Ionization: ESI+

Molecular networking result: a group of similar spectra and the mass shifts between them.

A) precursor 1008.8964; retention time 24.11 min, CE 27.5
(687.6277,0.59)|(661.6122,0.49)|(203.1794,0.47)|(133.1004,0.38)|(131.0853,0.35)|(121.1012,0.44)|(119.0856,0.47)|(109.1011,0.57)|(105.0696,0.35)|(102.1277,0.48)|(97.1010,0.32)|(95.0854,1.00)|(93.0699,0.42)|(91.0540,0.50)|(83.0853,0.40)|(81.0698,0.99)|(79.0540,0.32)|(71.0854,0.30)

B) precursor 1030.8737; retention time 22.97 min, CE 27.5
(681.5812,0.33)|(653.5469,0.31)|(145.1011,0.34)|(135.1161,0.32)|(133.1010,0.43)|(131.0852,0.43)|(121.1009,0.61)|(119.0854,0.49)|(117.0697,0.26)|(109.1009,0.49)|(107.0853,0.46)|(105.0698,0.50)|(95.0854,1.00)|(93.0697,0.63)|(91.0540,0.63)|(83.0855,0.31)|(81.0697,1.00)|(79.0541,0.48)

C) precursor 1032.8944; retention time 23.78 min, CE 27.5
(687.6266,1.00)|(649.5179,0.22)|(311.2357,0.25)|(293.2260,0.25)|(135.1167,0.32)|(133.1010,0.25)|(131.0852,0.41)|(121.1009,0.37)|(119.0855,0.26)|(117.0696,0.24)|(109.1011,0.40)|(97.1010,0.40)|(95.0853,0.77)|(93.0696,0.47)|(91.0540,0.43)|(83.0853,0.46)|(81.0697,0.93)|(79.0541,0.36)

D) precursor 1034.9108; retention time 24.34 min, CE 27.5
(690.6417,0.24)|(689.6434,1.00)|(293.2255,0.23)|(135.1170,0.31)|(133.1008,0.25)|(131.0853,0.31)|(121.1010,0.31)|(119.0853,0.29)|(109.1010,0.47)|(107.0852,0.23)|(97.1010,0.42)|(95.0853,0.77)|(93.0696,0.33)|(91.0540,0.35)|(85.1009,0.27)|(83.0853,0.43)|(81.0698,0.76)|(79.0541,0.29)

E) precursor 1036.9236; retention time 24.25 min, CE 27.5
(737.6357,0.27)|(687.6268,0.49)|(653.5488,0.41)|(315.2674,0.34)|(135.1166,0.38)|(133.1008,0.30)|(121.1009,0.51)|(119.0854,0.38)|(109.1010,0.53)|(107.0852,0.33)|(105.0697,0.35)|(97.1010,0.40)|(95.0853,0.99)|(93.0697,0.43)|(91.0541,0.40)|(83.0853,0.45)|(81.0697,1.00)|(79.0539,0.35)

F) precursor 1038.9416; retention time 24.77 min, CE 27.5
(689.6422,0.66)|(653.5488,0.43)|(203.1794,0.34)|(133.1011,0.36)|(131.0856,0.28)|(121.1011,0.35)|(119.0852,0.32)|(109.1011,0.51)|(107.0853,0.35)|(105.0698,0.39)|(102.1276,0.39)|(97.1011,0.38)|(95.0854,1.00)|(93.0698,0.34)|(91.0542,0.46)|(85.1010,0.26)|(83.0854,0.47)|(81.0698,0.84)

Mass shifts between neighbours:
E vs B: delta m/z 6.0499, +H6
F vs E: delta m/z 2.0180, +H2
E vs C: delta m/z 4.0292, +H4
F vs D: delta m/z 4.0309, +H4
C vs A: delta m/z 23.9980, +C2

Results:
B: C67H116NO6+; most likely C67H112O6 as [M+NH4]+. No structure assigned. Class: Glycerolipids.
E: Tentative composition C67H122NO6+.
F: Ion formula C67H124NO6+; adduct and structure open.
C: Tentative composition C67H118NO6+.
D: C67H120NO6+; most likely C67H116O6 as [M+NH4]+. No structure assigned. Class: Glycerolipids.
A: Ion formula C65H118NO6+; adduct and structure open. Class: Glycerolipids.
